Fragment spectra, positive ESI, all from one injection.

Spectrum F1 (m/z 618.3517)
[70.0654,999] "C4H8N+"
[86.0965,799] "C5H12N+"
[263.1388,787] "C14H19N2O3+"
[215.1390,277] "C10H19N2O3+"
[72.0810,194] "C4H10N+"
[120.0808,163] "C8H10N+"
[243.1341,150] "C11H19N2O4+"
[84.0807,130] "C5H10N+"
[159.0919,125] "C10H11N2+"
[129.1023,120]
The ion is C31H48N5O8+. Likely class: Polypeptides. tR 3.6 min.

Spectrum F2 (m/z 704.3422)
[86.0966,999] "C5H12N+"
[70.0655,410] "C4H8N+"
[72.0811,270] "C4H10N+"
[129.1024,214]
[84.0809,168] "C5H10N+"
[245.0763,163] "C9H13N2O6+"
[217.0824,161]
[197.1282,144] "C10H17N2O2+"
[215.1397,82] "C10H19N2O3+"
[110.0714,62] "C5H8N3+"
The ion is C29H50N7O13+. Likely class: Polypeptides. tR 2.1 min.

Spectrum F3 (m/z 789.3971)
[86.0965,999] "C5H12N+"
[217.0824,600]
[129.1023,580]
[215.1395,504] "C10H19N2O3+"
[102.0550,470] "C4H8NO2+"
[70.0655,409] "C4H8N+"
[147.0763,376] "C5H11N2O3+"
[201.1234,361] "C9H17N2O3+"
[197.1283,347] "C10H17N2O2+"
[199.0713,322] "C8H11N2O4+"
C33H57N8O14+; most likely C33H56N8O14 as [M+H]+. No structure assigned. Likely class: Polypeptides. tR 2.4 min.

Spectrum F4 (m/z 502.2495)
[86.0965,999] "C5H12N+"
[70.0654,635] "C4H8N+"
[72.0811,552] "C4H10N+"
[229.1545,248] "C11H21N2O3+"
[242.1497,230] "C11H20N3O3+"
[155.0816,228] "C7H11N2O2+"
[127.0865,203] "C6H11N2O+"
[286.1754,178] "C13H24N3O4+"
[84.0810,146] "C5H10N+"
[261.1437,141] "C11H21N2O5+"
C21H36N5O9+; most likely C21H35N5O9 as [M+H]+. No structure assigned. Likely class: Polypeptides. tR 2.1 min.

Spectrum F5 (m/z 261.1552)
[84.0808,999] "C5H10N+"
[129.1022,712]
[147.1127,575] "C6H15N2O2+"
[130.0862,463] "C6H12NO2+"
[86.0965,440] "C5H12N+"
[261.1551,145] "precursor"
[104.1069,95] "C5H14NO+"
[70.0654,89] "C4H8N+"
[209.0919,74]
[101.1073,60] "C5H13N2+"
C10H21N4O4+; most likely C10H20N4O4 as [M+H]+. No structure assigned. Likely class: Carboxylic acids and derivatives. tR 0.2 min.
Chance of each structure for C10H20N4O4 [M+H]+: Asparaginyl-Lysine, NCCCCC(NC(=O)C(N)CC(N)=O)C(=O)O: 26%; glycylglycyllysine, NCCCCC(NC(=O)CNC(=O)CN)C(=O)O: 4%; something else: 70%

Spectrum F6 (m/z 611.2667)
[70.0654,999] "C4H8N+"
[611.2679,761] "precursor"
[110.0712,450] "C5H8N3+"
[369.1383,307]
[354.1658,258] "C16H24N3O6+"
[441.2083,245]
[280.0900,236] "C10H15N3NaO5+"
[482.2223,227] "C19H33N5NaO8+"
[436.2169,205]
[298.1020,194]
C24H40N6NaO11+; most likely C24H40N6O11 as [M+Na]+. No structure assigned. Likely class: Polypeptides. tR 0.6 min.

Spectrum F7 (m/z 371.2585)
[353.2477,999] "C24H33O2+ loss of H2O"
[371.2582,864] "precursor"
[335.2373,508] "C24H31O+ loss of 2 H2O"
[211.1489,198] "C16H19+"
[95.0856,153] "C7H11+"
[227.1427,146] "C16H19O+"
[317.2258,105] "C24H29+ loss of 3 H2O"
[93.0697,72] "C7H9+"
[159.1174,71] "C12H15+"
[157.1021,68] "C12H13+"
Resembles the [M+H-H2O]+ spectrum of 12-Ketolithocholic acid (CC(CCC(=O)O)C1CCC2C3CCC4CC(O)CCC4(C)C3CC(=O)C12C, m/z 373.2737); the precursor differs by -H2. That gives C24H35O3+. The link is tentative. tR 4.5 min.

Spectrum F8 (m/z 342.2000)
[72.0811,999] "C4H10N+"
[118.0862,925] "C5H12NO2+"
[86.0965,836] "C5H12N+"
[197.1286,546] "C10H17N2O2+"
[70.0654,503] "C4H8N+"
[156.0767,312] "C6H10N3O2+"
[110.0715,246] "C5H8N3+"
[129.0659,240] "C5H9N2O2+"
[173.1286,220] "C8H17N2O2+"
[84.0445,194] "C4H6NO+"
The ion is C16H28N3O5+. tR 1.3 min.

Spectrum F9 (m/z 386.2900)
[105.0699,999] "C8H9+"
[386.2902,502] "precursor"
[95.0855,307] "C7H11+"
[109.1011,250] "C8H13+"
[85.0285,211] "C4H5O2+"
[229.1082,129]
[183.1742,110] "C12H23O+"
[165.1639,106] "C12H21+"
[83.0856,85] "C6H11+"
[81.0701,80] "C6H9+"
The ion is C21H40NO5+. tR 5.0 min.

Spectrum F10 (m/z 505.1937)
[116.0706,999] "C5H10NO2+"
[70.0654,489] "C4H8N+"
[86.0965,335] "C5H12N+"
[247.1081,153] "C13H15N2O3+"
[72.0810,143] "C4H10N+"
[129.1021,136]
[136.0756,134] "C8H10NO+"
[84.0810,133] "C5H10N+"
[173.1286,103] "C8H17N2O2+"
[231.0979,93] "C9H15N2O5+"
The ion is C23H29N4O9+. Likely class: Polypeptides. tR 2.1 min.

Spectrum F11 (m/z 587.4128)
[86.0965,999] "C5H12N+"
[187.1441,731] "C9H19N2O2+"
[70.0654,537] "C4H8N+"
[215.1391,522] "C10H19N2O3+"
[129.1022,384]
[72.0810,295] "C4H10N+"
[84.0809,247] "C5H10N+"
[147.1129,237] "C6H15N2O2+"
[101.0709,181] "C4H9N2O+"
[260.1965,180] "C12H26N3O3+"
C28H55N6O7+; most likely C28H54N6O7 as [M+H]+. No structure assigned. Likely class: Carboxylic acids and derivatives. tR 2.3 min.

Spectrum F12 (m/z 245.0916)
[144.0808,999] "C10H10N+"
[170.0601,344] "C11H8NO+ loss of C2H5NO2"
[70.0654,328] "C4H8N+"
[203.0815,166] "C11H11N2O2+ loss of C2H2O"
[86.0965,140]
[245.0921,135] "precursor"
[130.0651,122] "C9H8N+"
[74.0239,108] "C2H4NO2+"
[84.0809,89]
[198.1130,75]
The ion is C13H13N2O3+. Another ion of the same compound would help confirm this. tR 0.7 min.

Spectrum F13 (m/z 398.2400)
[70.0655,999] "C4H8N+"
[129.1023,903]
[86.0966,868] "C5H12N+"
[186.1238,352] "C8H16N3O2+"
[84.0809,322] "C5H10N+"
[110.0713,273] "C5H8N3+"
[283.1762,268] "C13H23N4O3+"
[72.0811,222] "C4H10N+"
[116.0707,184] "C5H10NO2+"
[199.1804,156] "C11H23N2O+"
C18H32N5O5+; most likely C18H31N5O5 as [M+H]+. No structure assigned. Likely class: Polypeptides. tR 2.2 min.
Chance of each structure for C18H31N5O5 [M+H]+: NCCCCC(NC(=O)CNC(=O)C1CCCN1)C(=O)N1CCCC1C(=O)O (in silico): 22%; something else: 78%

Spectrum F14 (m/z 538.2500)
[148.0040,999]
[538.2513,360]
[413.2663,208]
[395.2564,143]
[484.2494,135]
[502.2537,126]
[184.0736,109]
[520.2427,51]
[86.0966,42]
Not annotated. tR 5.0 min.

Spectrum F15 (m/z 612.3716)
[86.0965,999] "C5H12N+"
[285.1554,757]
[70.0654,679] "C4H8N+"
[229.1548,586] "C11H21N2O3+"
[172.0717,343] "C6H10N3O3+"
[72.0811,174] "C4H10N+"
[257.1610,118] "C11H21N4O3+"
[144.0769,109] "C5H10N3O2+"
[384.2243,100] "C17H30N5O5+"
[226.1185,97] "C10H16N3O3+"
C28H50N7O8+; most likely C28H49N7O8 as [M+H]+. No structure assigned. tR 3.3 min.

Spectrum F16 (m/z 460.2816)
[119.0856,999] "C9H11+"
[155.0105,702] "C3H8O5P+"
[158.0929,625]
[175.1187,617]
[70.0655,602] "C4H8N+"
[306.2790,492] "C20H36NO+"
[263.2372,411] "C18H31O+"
[116.0707,353] "C5H10NO2+"
[460.2835,209] "precursor"
[98.9843,206] "H4O4P+"
The ion is C23H43NO6P+. Another ion of the same compound would help confirm this. tR 5.9 min.

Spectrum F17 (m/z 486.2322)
[177.0910,999] "C11H13O2+"
[275.1638,801] "C17H23O3+"
[257.1534,266] "C17H21O2+"
[137.0595,253] "C8H9O2+"
[141.0182,210] "C6H5O4+"
[163.0753,170] "C10H11O2+"
[148.0039,160]
[247.1693,130] "C16H23O2+"
[189.0910,120] "C12H13O2+"
[161.0599,116] "C10H9O2+"
C23H36NO10+; most likely C23H32O10 as [M+NH4]+. No structure assigned. tR 4.0 min.

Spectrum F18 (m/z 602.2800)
[70.0655,999] "C4H8N+"
[229.1547,907] "C11H21N2O3+"
[86.0964,375] "C5H12N+"
[127.0866,180] "C6H11N2O+"
[155.0815,165] "C7H11N2O2+"
[129.1023,143]
[72.0810,118] "C4H10N+"
[286.1764,115]
[84.0809,67] "C5H10N+"
[183.1493,47] "C10H19N2O+"
C24H40N7O11+; most likely C24H39N7O11 as [M+H]+. No structure assigned. Likely class: Polypeptides. tR 1.8 min.

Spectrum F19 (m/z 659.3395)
[70.0654,999] "C4H8N+"
[169.0972,775] "C8H13N2O2+"
[86.0965,715] "C5H12N+"
[72.0810,313] "C4H10N+"
[141.1022,306] "C7H13N2O+"
[268.1653,265] "C13H22N3O3+"
[215.1392,155] "C10H19N2O3+"
[249.1234,140] "C13H17N2O3+"
[120.0808,139] "C8H10N+"
[143.1180,128] "C7H15N2O+"
C32H47N6O9+; most likely C32H46N6O9 as [M+H]+. No structure assigned. tR 3.1 min.

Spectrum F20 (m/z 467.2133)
[72.0810,999] "C4H10N+"
[120.0808,612] "C8H10N+"
[70.0655,481] "C4H8N+"
[86.0965,367] "C5H12N+"
[110.0713,354] "C5H8N3+"
[263.1034,278] "C13H15N2O4+"
[367.1953,258]
[217.0976,183] "C12H13N2O2+"
[136.0758,180] "C8H10NO+"
[235.1076,153] "C12H15N2O3+"
C21H31N4O8+; most likely C21H30N4O8 as [M+H]+. No structure assigned. Likely class: Polypeptides. tR 2.0 min.
Chance of each structure for C21H30N4O8 [M+H]+: CC(C)C(NC(=O)C(CC(=O)O)NC(=O)C(N)Cc1ccccc1)C(=O)NC(CO)C(=O)O (in silico): 19%; something else: 81%

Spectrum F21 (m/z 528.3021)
[70.0654,999] "C4H8N+"
[86.0965,649] "C5H12N+"
[155.0815,192] "C7H11N2O2+"
[72.0810,188] "C4H10N+"
[183.1491,160] "C10H19N2O+"
[415.2189,131] "C18H31N4O7+"
[284.1235,131] "C12H18N3O5+"
[211.1441,104] "C11H19N2O2+"
[186.0876,99] "C7H12N3O3+"
[243.1339,88] "C11H19N2O4+"
C24H42N5O8+; most likely C24H41N5O8 as [M+H]+. No structure assigned. tR 2.8 min.

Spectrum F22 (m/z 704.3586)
[120.0808,999] "C8H10N+"
[70.0654,805] "C4H8N+"
[86.0965,599] "C5H12N+"
[229.1548,461] "C11H21N2O3+"
[201.0870,384] "C8H13N2O4+"
[276.1339,373] "C14H18N3O3+"
[165.1022,269] "C9H13N2O+"
[173.0922,221] "C7H13N2O3+"
[84.0445,181] "C4H6NO+"
[72.0810,168] "C4H10N+"
The ion is C33H50N7O10+. Likely class: Polypeptides. tR 3.0 min.

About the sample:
Sample origin: Mus musculus
Mass spectrometer: Q Exactive
Preparation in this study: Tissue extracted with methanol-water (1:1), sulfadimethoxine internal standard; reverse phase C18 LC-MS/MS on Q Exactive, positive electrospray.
Material: duodenum
Method: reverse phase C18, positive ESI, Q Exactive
Extract: methanol-water (1:1)
Project: ABX 3D Mouse Plates 1-16
Tags: 3DMouse
Accession: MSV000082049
